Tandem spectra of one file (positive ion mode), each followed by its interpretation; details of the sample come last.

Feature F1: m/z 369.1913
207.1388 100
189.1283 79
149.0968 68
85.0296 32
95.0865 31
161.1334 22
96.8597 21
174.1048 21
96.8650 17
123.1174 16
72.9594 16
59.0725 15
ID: Composition C19H29O7+; not identified further.
Annotated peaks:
85.0296: C4H5O2+
95.0865: C7H11+
123.1174: C9H15+
149.0968: C10H13O+
161.1334: C12H17+
174.1048: C12H14O+•
189.1283: C13H17O+
207.1388: C13H19O2+

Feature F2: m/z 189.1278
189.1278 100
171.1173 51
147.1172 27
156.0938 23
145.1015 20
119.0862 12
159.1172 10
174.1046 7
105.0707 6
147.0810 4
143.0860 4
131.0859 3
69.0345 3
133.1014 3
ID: Composition C13H17O+; not identified further.
Annotated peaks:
69.0345: C4H5O+
105.0707: C8H9+ loss of C5H8O
119.0862: C9H11+ loss of C4H6O
131.0859: C10H11+ loss of C3H6O
133.1014: C10H13+ loss of C3H4O
143.0860: C11H11+ loss of C2H6O
145.1015: C11H13+ loss of C2H4O
147.0810: C10H11O+ loss of C3H6
147.1172: C11H15+ loss of C2H2O
156.0938: C12H12+•
159.1172: C12H15+ loss of CH2O
171.1173: C13H15+ loss of H2O
174.1046: C12H14O+•
189.1278: C13H17O+ (precursor)

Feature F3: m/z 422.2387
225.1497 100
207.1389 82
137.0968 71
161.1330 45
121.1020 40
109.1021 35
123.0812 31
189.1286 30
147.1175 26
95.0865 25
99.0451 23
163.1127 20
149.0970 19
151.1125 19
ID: Likely formula C19H32O9 ([M+NH4]+, ion C19H36NO9+).
Annotated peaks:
95.0865: C7H11+
99.0451: C5H7O2+
109.1021: C8H13+
121.1020: C9H13+
123.0812: C8H11O+
137.0968: C9H13O+
147.1175: C11H15+
149.0970: C10H13O+
151.1125: C10H15O+
161.1330: C12H17+
163.1127: C11H15O+
189.1286: C13H17O+
207.1389: C13H19O2+
225.1497: C13H21O3+

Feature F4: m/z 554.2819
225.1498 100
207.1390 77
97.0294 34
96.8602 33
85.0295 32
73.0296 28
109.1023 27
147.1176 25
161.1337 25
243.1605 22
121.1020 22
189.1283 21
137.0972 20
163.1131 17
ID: Likely formula C24H40O13 ([M+NH4]+, ion C24H44NO13+).
Annotated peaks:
73.0296: C3H5O2+
85.0295: C4H5O2+
97.0294: C5H5O2+
109.1023: C8H13+
121.1020: C9H13+
137.0972: C9H13O+
147.1176: C11H15+
161.1337: C12H17+
163.1131: C11H15O+
189.1283: C13H17O+
207.1390: C13H19O2+
225.1498: C13H21O3+
243.1605: C13H23O4+

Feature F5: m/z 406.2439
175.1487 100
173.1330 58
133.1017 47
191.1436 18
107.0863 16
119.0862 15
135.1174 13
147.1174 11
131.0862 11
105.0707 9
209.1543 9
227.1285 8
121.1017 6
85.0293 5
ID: Likely formula C19H32O8 ([M+NH4]+, ion C19H36NO8+).
Annotated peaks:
85.0293: C4H5O2+
105.0707: C8H9+
107.0863: C8H11+
119.0862: C9H11+
121.1017: C9H13+
131.0862: C10H11+
133.1017: C10H13+
135.1174: C10H15+
147.1174: C11H15+
173.1330: C13H17+
175.1487: C13H19+
191.1436: C13H19O+
209.1543: C13H21O2+
227.1285: C12H19O4+

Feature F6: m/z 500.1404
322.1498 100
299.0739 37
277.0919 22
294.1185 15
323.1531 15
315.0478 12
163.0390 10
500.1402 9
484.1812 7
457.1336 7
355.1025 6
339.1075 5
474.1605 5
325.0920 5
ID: No confident match or formula.

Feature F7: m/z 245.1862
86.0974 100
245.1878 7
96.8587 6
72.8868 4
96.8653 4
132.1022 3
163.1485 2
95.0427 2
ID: Composition C12H25N2O3+; not identified further.
Ranked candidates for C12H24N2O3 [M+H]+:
Leucylleucine, CC(C)CC(N)C(=O)NC(CC(C)C)C(=O)O: 16%
H-Leu-Ile-OH, CCC(C)C(NC(=O)C(N)CC(C)C)C(=O)O: 6%
H-Ile-Leu-OH, CCC(C)C(N)C(=O)NC(CC(C)C)C(=O)O: 5%
something else: 73%
Annotated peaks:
86.0974: C5H12N+
245.1878: C12H25N2O3+ (precursor)

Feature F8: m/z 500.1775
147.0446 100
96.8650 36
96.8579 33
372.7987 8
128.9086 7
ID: No annotation.

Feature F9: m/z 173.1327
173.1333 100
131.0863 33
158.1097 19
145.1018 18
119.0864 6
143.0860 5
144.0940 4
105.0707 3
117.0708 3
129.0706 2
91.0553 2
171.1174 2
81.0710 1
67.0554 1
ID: Composition C13H17+; not identified further. Possibly an in-source product of F5.
Annotated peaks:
91.0553: C7H7+ loss of C6H10
105.0707: C8H9+ loss of C5H8
117.0708: C9H9+ loss of C4H8
119.0864: C9H11+ loss of C4H6
129.0706: C10H9+ loss of C3H8
131.0863: C10H11+ loss of C3H6
143.0860: C11H11+ loss of C2H6
144.0940: C11H12+•
145.1018: C11H13+ loss of C2H4
158.1097: C12H14+•
173.1333: C13H17+ (precursor)

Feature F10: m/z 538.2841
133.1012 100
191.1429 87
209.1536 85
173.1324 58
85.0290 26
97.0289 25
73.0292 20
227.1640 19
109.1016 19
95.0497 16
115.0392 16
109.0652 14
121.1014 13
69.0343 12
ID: Likely formula C24H40O12 ([M+NH4]+, ion C24H44NO12+).
Annotated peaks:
69.0343: C4H5O+
73.0292: C3H5O2+
85.0290: C4H5O2+
95.0497: C6H7O+
97.0289: C5H5O2+
109.0652: C7H9O+
109.1016: C8H13+
115.0392: C5H7O3+
121.1014: C9H13+
133.1012: C10H13+

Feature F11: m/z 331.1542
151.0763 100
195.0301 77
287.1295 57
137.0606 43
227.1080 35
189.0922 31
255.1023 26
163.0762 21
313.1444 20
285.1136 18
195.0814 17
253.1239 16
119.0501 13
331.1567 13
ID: Composition C19H23O5+; not identified further.
Annotated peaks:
119.0501: C8H7O+
137.0606: C8H9O2+
151.0763: C9H11O2+
163.0762: C10H11O2+
189.0922: C12H13O2+
195.0301: C9H7O5+
195.0814: C14H11O+
227.1080: C15H15O2+
253.1239: C17H17O2+ loss of C2H6O3
255.1023: C16H15O3+ loss of C3H8O2
285.1136: C17H17O4+ loss of C2H6O
287.1295: C17H19O4+ loss of C2H4O
313.1444: C19H21O4+ loss of H2O
331.1567: C19H23O5+ (precursor)

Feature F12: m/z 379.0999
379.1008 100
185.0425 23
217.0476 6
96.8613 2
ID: Composition C16H20NaO9+; not identified further.
Ranked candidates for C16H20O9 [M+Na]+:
COc1cc(C=CC(=O)O)ccc1OC1OC(CO)C(O)C(O)C1O: 13%
Gentiopicroside, C=CC1C2=CCOC(=O)C2=COC1OC1OC(CO)C(O)C(O)C1O: 10%
something else: 77%
Annotated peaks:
185.0425: C6H10NaO5+
217.0476: C10H10NaO4+
379.1008: C16H20NaO9+ (precursor)

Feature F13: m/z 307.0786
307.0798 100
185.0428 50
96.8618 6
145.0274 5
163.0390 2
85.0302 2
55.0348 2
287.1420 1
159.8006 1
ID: Likely formula C13H16O7 ([M+Na]+, ion C13H16NaO7+).
Ranked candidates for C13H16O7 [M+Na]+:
Benzoyl-beta-D-glucoside, O=C(OC1OC(CO)C(O)C(O)C1O)c1ccccc1: 28%
Helicin, O=Cc1ccccc1OC1OC(CO)C(O)C(O)C1O: 21%
Helicid, O=Cc1ccc(OC2OC(CO)C(O)C(O)C2O)cc1: 4%
something else: 47%
Annotated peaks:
145.0274: C7H6NaO2+
185.0428: C6H10NaO5+
307.0798: C13H16NaO7+ (precursor)

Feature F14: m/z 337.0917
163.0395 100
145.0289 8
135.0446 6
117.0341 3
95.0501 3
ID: Composition C16H17O8+; not identified further.
Annotated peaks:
135.0446: C8H7O2+
145.0289: C9H5O2+
163.0395: C9H7O3+

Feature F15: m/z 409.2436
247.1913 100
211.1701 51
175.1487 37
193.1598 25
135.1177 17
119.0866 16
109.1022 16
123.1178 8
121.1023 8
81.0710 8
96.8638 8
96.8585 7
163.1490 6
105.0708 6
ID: Likely formula C19H36O9 ([M+H]+, ion C19H37O9+).
Annotated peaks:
81.0710: C6H9+
105.0708: C8H9+
109.1022: C8H13+
119.0866: C9H11+
121.1023: C9H13+
123.1178: C9H15+
135.1177: C10H15+
163.1490: C12H19+
175.1487: C13H19+
193.1598: C13H21O+
211.1701: C13H23O2+
247.1913: C13H27O4+

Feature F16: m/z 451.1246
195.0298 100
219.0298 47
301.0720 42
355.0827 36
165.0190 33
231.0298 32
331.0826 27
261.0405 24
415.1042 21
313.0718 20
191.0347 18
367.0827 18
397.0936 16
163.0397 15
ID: Level 2: 2-(3,4-dihydroxyphenyl)-5,7-dihydroxy-6-[3,4,5-trihydroxy-6-(hydroxymethyl)oxan-2-yl]-2,3-dihydrochromen-4-one | C21H22O11 | [M+H]+ | O=C1CC(c2ccc(O)c(O)c2)Oc2cc(O)c(C3OC(CO)C(O)C(O)C3O)c(O)c21 Regioisomers cannot be ruled out by MS2.
Annotated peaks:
163.0397: C9H7O3+
165.0190: C8H5O4+
191.0347: C10H7O4+
195.0298: C9H7O5+
219.0298: C11H7O5+
231.0298: C12H7O5+
261.0405: C13H9O6+
301.0720: C16H13O6+
313.0718: C17H13O6+
331.0826: C17H15O7+
355.0827: C19H15O7+ loss of C2H8O4
367.0827: C20H15O7+ loss of CH8O4
397.0936: C21H17O8+ loss of 3 H2O
415.1042: C21H19O9+ loss of 2 H2O

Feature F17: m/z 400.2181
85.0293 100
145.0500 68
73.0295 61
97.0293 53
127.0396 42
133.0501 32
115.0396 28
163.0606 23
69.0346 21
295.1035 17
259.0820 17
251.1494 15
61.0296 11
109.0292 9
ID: Likely formula C16H30O10 ([M+NH4]+, ion C16H34NO10+).
Ranked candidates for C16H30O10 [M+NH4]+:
CC(C)CCOC1OC(COC2OCC(O)C(O)C2O)C(O)C(O)C1O: 10%
CCCCCOC1OC(COC2OCC(O)C(O)C2O)C(O)C(O)C1O (in silico): 8%
something else: 82%
Annotated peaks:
61.0296: C2H5O2+
69.0346: C4H5O+
73.0295: C3H5O2+
85.0293: C4H5O2+
97.0293: C5H5O2+
109.0292: C6H5O2+
115.0396: C5H7O3+
127.0396: C6H7O3+
133.0501: C5H9O4+
145.0500: C6H9O4+
163.0606: C6H11O5+
251.1494: C11H23O6+

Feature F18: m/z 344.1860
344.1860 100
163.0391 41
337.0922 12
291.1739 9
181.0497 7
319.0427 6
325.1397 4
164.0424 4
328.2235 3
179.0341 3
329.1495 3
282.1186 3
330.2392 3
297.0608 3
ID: Composition C20H26NO4+; not identified further.
Annotated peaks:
163.0391: C9H7O3+
179.0341: C9H7O4+
181.0497: C9H9O4+
344.1860: C20H26NO4+ (precursor)

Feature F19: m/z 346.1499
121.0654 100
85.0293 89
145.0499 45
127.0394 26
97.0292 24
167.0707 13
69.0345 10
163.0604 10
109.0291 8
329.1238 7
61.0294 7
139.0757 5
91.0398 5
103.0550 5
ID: Likely formula C15H20O8 ([M+NH4]+, ion C15H24NO8+).
Ranked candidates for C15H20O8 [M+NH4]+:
3-phenyllactyl-glucose, O=C(OC1OC(CO)C(O)C(O)C1O)C(O)Cc1ccccc1: 14%
O=C(O)C(Cc1ccccc1)OC1OC(CO)C(O)C(O)C1O (in silico): 6%
O=C(O)C(COC1OC(CO)C(O)C(O)C1O)c1ccccc1: 3%
something else: 77%
Annotated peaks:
61.0294: C2H5O2+
69.0345: C4H5O+
85.0293: C4H5O2+
91.0398: C3H7O3+
97.0292: C5H5O2+
103.0550: C8H7+
109.0291: C6H5O2+
121.0654: C8H9O+
127.0394: C6H7O3+
139.0757: C8H11O2+
145.0499: C6H9O4+
163.0604: C6H11O5+
167.0707: C9H11O3+
329.1238: C15H21O8+ loss of NH3

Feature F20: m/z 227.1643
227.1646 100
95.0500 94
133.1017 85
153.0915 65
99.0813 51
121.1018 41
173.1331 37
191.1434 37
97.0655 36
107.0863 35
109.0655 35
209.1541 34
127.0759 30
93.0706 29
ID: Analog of 7-methylidene-10-oxo-4-propan-2-ylundec-5-enoic acid (C=C(C=CC(CCC(=O)O)C(C)C)CCC(C)=O); mass difference -26.0157, -C2H2. Formula C13H22O3, [M+H]+. Treat the relationship as a lead only.
Annotated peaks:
93.0706: C7H9+
95.0500: C6H7O+
97.0655: C6H9O+
107.0863: C8H11+
109.0655: C7H9O+
121.1018: C9H13+
127.0759: C7H11O2+
133.1017: C10H13+ loss of C3H10O3
153.0915: C9H13O2+ loss of C4H10O
173.1331: C13H17+ loss of 3 H2O
191.1434: C13H19O+ loss of 2 H2O
209.1541: C13H21O2+ loss of H2O
227.1646: C13H23O3+ (precursor)

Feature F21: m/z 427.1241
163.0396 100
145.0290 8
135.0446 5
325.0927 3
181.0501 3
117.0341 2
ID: Composition C19H23O11+; not identified further.
Annotated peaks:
135.0446: C8H7O2+
145.0290: C9H5O2+
163.0396: C9H7O3+

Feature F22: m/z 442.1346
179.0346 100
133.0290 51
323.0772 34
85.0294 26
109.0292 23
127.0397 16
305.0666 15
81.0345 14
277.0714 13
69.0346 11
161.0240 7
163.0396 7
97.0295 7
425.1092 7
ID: Likely formula C19H20O11 ([M+NH4]+, ion C19H24NO11+).
Annotated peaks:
69.0346: C4H5O+
81.0345: C5H5O+
85.0294: C4H5O2+
97.0295: C5H5O2+
109.0292: C6H5O2+
127.0397: C6H7O3+
133.0290: C8H5O2+
161.0240: C9H5O3+
163.0396: C9H7O3+
179.0346: C9H7O4+
277.0714: C14H13O6+
305.0666: C15H13O7+
323.0772: C15H15O8+
425.1092: C19H21O11+ loss of NH3

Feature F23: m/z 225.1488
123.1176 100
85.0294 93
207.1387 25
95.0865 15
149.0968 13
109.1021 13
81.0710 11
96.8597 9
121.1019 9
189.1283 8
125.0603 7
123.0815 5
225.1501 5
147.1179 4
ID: Composition C13H21O3+; not identified further.
Annotated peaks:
81.0710: C6H9+
85.0294: C4H5O2+
95.0865: C7H11+
109.1021: C8H13+
121.1019: C9H13+
123.0815: C8H11O+
123.1176: C9H15+
125.0603: C7H9O2+
149.0968: C10H13O+ loss of C3H8O2
189.1283: C13H17O+ loss of 2 H2O
207.1387: C13H19O2+ loss of H2O
225.1501: C13H21O3+ (precursor)

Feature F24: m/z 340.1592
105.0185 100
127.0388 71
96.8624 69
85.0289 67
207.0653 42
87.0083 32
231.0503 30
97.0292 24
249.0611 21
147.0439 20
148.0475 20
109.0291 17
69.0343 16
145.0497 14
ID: Likely formula C13H22O9 ([M+NH4]+, ion C13H26NO9+).
Ranked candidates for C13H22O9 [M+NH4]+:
CCCCOC1OC(COC(=O)CC(=O)O)C(O)C(O)C1O (in silico): 11%
CC(C)COC1OC(COC(=O)CC(=O)O)C(O)C(O)C1O (in silico): 3%
something else: 86%
Annotated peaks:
69.0343: C4H5O+
85.0289: C4H5O2+
87.0083: C3H3O3+
97.0292: C5H5O2+
105.0185: C3H5O4+
109.0291: C6H5O2+
127.0388: C6H7O3+
145.0497: C6H9O4+
207.0653: C11H11O4+

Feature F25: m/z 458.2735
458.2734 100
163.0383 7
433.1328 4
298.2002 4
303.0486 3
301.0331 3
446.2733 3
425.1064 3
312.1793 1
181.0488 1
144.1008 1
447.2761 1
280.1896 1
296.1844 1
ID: Unknown.

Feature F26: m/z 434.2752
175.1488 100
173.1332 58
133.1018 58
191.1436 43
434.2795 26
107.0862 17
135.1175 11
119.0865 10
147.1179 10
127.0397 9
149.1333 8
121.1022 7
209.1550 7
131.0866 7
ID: Formula only (level 4): ion C21H40NO8+; adduct uncertain.
Annotated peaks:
107.0862: C8H11+
119.0865: C9H11+
121.1022: C9H13+
127.0397: C6H7O3+
131.0866: C10H11+
133.1018: C10H13+
135.1175: C10H15+
147.1179: C11H15+
149.1333: C11H17+
173.1332: C13H17+
175.1488: C13H19+
191.1436: C13H19O+
209.1550: C13H21O2+
434.2795: C21H40NO8+ (precursor)

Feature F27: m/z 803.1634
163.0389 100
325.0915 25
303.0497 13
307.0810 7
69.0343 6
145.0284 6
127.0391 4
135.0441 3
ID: No annotation.

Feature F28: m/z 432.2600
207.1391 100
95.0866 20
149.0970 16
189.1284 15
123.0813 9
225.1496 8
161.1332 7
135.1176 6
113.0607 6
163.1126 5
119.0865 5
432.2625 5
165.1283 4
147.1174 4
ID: Likely formula C21H34O8 ([M+NH4]+, ion C21H38NO8+).
Annotated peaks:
95.0866: C7H11+
113.0607: C6H9O2+
119.0865: C9H11+
123.0813: C8H11O+
135.1176: C10H15+
147.1174: C11H15+
149.0970: C10H13O+
161.1332: C12H17+
163.1126: C11H15O+
165.1283: C11H17O+
189.1284: C13H17O+
207.1391: C13H19O2+
225.1496: C13H21O3+
432.2625: C21H38NO8+ (precursor)

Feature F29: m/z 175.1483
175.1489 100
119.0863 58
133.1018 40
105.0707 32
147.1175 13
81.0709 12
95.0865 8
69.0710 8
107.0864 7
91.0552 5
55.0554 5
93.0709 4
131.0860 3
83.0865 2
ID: Composition C13H19+; not identified further. May be an in-source fragment of F26.
Annotated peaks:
55.0554: C4H7+
69.0710: C5H9+
81.0709: C6H9+ loss of C7H10
83.0865: C6H11+ loss of C7H8
91.0552: C7H7+ loss of C6H12
93.0709: C7H9+ loss of C6H10
95.0865: C7H11+ loss of C6H8
105.0707: C8H9+ loss of C5H10
107.0864: C8H11+ loss of C5H8
119.0863: C9H11+ loss of C4H8
131.0860: C10H11+ loss of C3H8
133.1018: C10H13+ loss of C3H6
147.1175: C11H15+ loss of C2H4
175.1489: C13H19+ (precursor)

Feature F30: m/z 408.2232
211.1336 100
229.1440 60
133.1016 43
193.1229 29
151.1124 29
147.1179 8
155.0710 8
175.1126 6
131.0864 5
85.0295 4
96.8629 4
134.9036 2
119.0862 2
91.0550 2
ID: Level 3: related to the [M+NH4]+ ion of 12:4+3O fatty acyl hexoside, O=C(O)CC1CCC(=O)C1CC=CCCOC1OC(CO)C(O)C(O)C1O, with +H2 (+2.0157 Da). That gives C18H30O9 ([M+NH4]+). Treat the relationship as a lead only. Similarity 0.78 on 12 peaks.
Annotated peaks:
85.0295: C4H5O2+
91.0550: C7H7+
119.0862: C9H11+
131.0864: C10H11+
133.1016: C10H13+
147.1179: C11H15+
151.1124: C10H15O+
175.1126: C12H15O+
193.1229: C12H17O2+
211.1336: C12H19O3+
229.1440: C12H21O4+

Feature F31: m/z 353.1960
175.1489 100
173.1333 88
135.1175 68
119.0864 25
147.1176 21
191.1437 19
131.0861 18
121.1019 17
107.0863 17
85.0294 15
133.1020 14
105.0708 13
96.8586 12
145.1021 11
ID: Composition C19H29O6+; not identified further.
Annotated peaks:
85.0294: C4H5O2+
105.0708: C8H9+
107.0863: C8H11+
119.0864: C9H11+
121.1019: C9H13+
131.0861: C10H11+
133.1020: C10H13+
135.1175: C10H15+
145.1021: C11H13+
147.1176: C11H15+
173.1333: C13H17+
175.1489: C13H19+
191.1437: C13H19O+

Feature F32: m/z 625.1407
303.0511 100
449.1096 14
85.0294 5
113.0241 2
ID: Likely formula C27H28O17 ([M+H]+, ion C27H29O17+).
Annotated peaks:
85.0294: C4H5O2+
303.0511: C15H11O7+
449.1096: C21H21O11+

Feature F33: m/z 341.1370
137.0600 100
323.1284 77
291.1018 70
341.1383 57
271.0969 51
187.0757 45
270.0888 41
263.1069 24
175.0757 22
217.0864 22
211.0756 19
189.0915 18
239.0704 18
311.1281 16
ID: Composition C20H21O5+; not identified further.
Annotated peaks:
137.0600: C8H9O2+
175.0757: C11H11O2+
187.0757: C12H11O2+
189.0915: C12H13O2+
211.0756: C14H11O2+
217.0864: C13H13O3+
239.0704: C15H11O3+
263.1069: C18H15O2+ loss of C2H6O3
270.0888: C16H14O4+•
271.0969: C16H15O4+ loss of C4H6O
291.1018: C19H15O3+ loss of CH6O2
311.1281: C19H19O4+ loss of CH2O
323.1284: C20H19O4+ loss of H2O
341.1383: C20H21O5+ (precursor)
